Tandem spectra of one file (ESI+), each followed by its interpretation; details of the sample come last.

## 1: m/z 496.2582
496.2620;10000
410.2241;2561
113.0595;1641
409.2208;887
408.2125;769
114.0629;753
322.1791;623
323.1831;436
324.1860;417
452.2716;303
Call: Unknown. It comes off at 289 s.

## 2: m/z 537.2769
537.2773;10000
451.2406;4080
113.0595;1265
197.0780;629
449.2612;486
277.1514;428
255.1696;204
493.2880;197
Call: Ion C25H42N2NaO9+, likely [M+Na]+ of C25H42N2O9; structure open. Class: Carboxylic acids and derivatives. (p = 0.94). It comes off at 291 s.
Assigned peaks: 537.2773 precursor; 493.2880 C24H42N2NaO7+ loss of CO2; 451.2406 C21H36N2NaO7+ loss of C4H6O2; 449.2612 C22H38N2NaO6+ loss of C3H4O3; 277.1514 C13H22N2NaO3+; 255.1696 C13H23N2O3+; 197.0780 C8H14NaO4+; 113.0595 C6H9O2+

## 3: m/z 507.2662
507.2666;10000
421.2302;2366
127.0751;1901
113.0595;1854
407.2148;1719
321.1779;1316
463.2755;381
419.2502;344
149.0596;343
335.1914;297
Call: Ion C24H40N2NaO8+, likely [M+Na]+ of C24H40N2O8; structure open. Class: Carboxylic acids and derivatives. (p = 0.91). It comes off at 301 s.
Assigned peaks: 507.2666 precursor; 463.2755 C23H40N2NaO6+ loss of CO2; 421.2302 C20H34N2NaO6+ loss of C4H6O2; 419.2502 C21H36N2NaO5+ loss of C3H4O3; 407.2148 C19H32N2NaO6+; 321.1779 C15H26N2NaO4+; 149.0596 C9H9O2+; 127.0751 C7H11O2+; 113.0595 C6H9O2+
Ranked candidates for C24H40N2O8 [M+Na]+: C=C(C)C(=O)OCCCOC(=O)NCCC(C)(C)CC(C)CNC(=O)OCCOC(=O)C(=C)C (in silico): 9%; C=C(C)C(=O)OCCOC(=O)NCC(C)CC(C)(C)CCNC(=O)OCC(C)OC(=O)C(=C)C: 4%; C=C(C)C(=O)OCCOC(=O)NCCCCCCCCCCNC(=O)OCCOC(=O)C(=C)C: 4%; not listed: 83%

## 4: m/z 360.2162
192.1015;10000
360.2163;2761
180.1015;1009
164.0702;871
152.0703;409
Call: The ion is C21H30NO4+. (p = 1.00). It comes off at 308 s.
Assigned peaks: 360.2163 precursor; 192.1015 C11H14NO2+; 180.1015 C10H14NO2+; 164.0702 C9H10NO2+; 152.0703 C8H10NO2+

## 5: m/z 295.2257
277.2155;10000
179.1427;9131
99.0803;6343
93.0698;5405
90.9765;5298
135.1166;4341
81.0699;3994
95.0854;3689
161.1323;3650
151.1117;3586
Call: [M+H]+ of FA 18:3;O, C18H30O3; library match, given at the level the spectrum supports. Compound class: fatty acid. It comes off at 316 s.
Assigned peaks: 277.2155 C18H29O2+ loss of H2O; 179.1427 C12H19O+; 161.1323 C12H17+; 151.1117 C10H15O+; 135.1166 C10H15+; 99.0803 C6H11O+; 95.0854 C7H11+; 93.0698 C7H9+; 81.0699 C6H9+

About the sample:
Sample origin: Homo sapiens
Mass spectrometer: Q Exactive
Study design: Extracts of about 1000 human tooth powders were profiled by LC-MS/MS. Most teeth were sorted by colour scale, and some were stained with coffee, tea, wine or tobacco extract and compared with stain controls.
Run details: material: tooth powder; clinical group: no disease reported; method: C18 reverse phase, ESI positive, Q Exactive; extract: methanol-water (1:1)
Study: phase2 1000 teeth
